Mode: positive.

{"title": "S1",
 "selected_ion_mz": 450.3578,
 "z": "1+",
 "peaks": [[450.358, 12, "C27H48NO4+ precursor"], [391.284, 6, "C24H39O4+ loss of C3H9N"], [149.023, 5, "C8H5O3+"], [60.081, 100, "C3H10N+"]]}
Call: Ion formula C27H48NO4+; adduct and structure open. Elutes at 272 s. Energy setting: 21.

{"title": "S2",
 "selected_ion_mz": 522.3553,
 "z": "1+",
 "peaks": [[481.232, 15], [463.220, 10], [352.281, 4], [339.290, 13, "C21H39O3+"], [203.086, 24, "C16H11+"], [186.077, 25], [185.990, 8], [185.077, 30], [184.073, 100, "C5H15NO4P+"], [172.109, 3], [167.980, 11], [104.107, 7, "C5H14NO+"], [75.923, 3]]}
Call: LPC 18:1, C26H52NO7P, [M+H]+; lysophosphatidylcholine by its class-specific fragments. Elutes at 273 s. Energy setting: 21.

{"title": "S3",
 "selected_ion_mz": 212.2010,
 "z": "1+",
 "peaks": [[212.201, 100, "C13H26NO+ precursor"], [209.236, 2], [154.159, 5, "C10H20N+ loss of C3H6O"], [151.065, 2], [149.028, 2], [140.144, 22, "C9H18N+ loss of C4H8O"], [112.112, 3, "C7H14N+"], [100.112, 4, "C6H14N+"], [86.096, 2, "C5H12N+"], [49.896, 2]]}
Call: Ion formula C13H26NO+; adduct and structure open. Elutes at 279 s. Energy setting: 21.

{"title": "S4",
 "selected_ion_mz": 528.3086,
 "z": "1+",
 "peaks": [[528.307, 42, "C27H47NO7P+ precursor"], [446.211, 3], [387.289, 100, "C25H39O3+"], [163.123, 3], [133.086, 3], [121.101, 4], [95.085, 4], [79.054, 3], [62.908, 3]]}
Call: lysophosphatidylethanolamine; LPE 22:5; C27H46NO7P; [M+H]+. The chain is known only by its carbons and double bonds. Elutes at 276 s. Energy setting: 21.

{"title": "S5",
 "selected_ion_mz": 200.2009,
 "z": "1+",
 "peaks": [[200.201, 100, "C12H26NO+ precursor"], [168.175, 1], [145.993, 1], [140.143, 28, "C9H18N+ loss of C3H8O"], [117.930, 1], [99.044, 1], [74.096, 1, "C4H12N+"], [59.996, 1], [57.054, 1]]}
Call: Ion formula C12H26NO+; adduct and structure open. Elutes at 278 s. Energy setting: 21.

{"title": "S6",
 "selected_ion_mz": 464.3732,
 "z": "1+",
 "peaks": [[464.374, 7, "C28H50NO4+ precursor"], [333.343, 4], [301.353, 4], [191.992, 4], [149.023, 4, "C8H5O3+"], [102.128, 3], [74.096, 100, "C4H12N+"]]}
Call: Tentative composition C28H50NO4+. Elutes at 271 s. Energy setting: 21.

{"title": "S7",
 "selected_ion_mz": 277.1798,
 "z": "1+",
 "peaks": [[277.180, 100, "C17H25O3+ precursor"], [272.298, 3], [235.169, 8, "C15H23O2+ loss of C2H2O"], [234.156, 4], [221.117, 6, "C13H17O3+ loss of C4H8"], [220.147, 3]]}
Call: Ion formula C17H25O3+; adduct and structure open. Elutes at 277 s. Energy setting: 21.

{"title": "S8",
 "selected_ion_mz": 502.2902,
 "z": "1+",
 "peaks": [[502.290, 100, "C23H46NNaO7P+ precursor"], [459.248, 51, "C21H41NaO7P+ loss of C2H5N"], [441.237, 4, "C21H39NaO6P+ loss of C2H7NO"], [361.274, 15], [340.140, 2], [339.289, 25, "C21H39O3+"], [240.809, 2], [164.008, 21, "C2H8NNaO4P+"], [145.998, 2, "C2H6NNaO3P+"], [129.880, 2], [120.966, 11], [116.937, 2], [109.880, 2], [86.948, 2]]}
Call: Level 3: C23H46NO7P | [M+Na]+ | LPE 18:1 or isomer. Belongs to lysophosphatidylethanolamine. Elutes at 279 s. Energy setting: 21.

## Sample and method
Sample origin: Homo sapiens; human cytomegalovirus
MS platform: Thermo Orbitrap Exploris 240
Strain: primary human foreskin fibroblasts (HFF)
Method: positive mode, reversed phase C18
Treatment: HCMV infection with vehicle (water)
Time: 72 hours post infection
Material: cultured primary fibroblast cells
This injection: dna synthesis inhibtor: H20 Time
Data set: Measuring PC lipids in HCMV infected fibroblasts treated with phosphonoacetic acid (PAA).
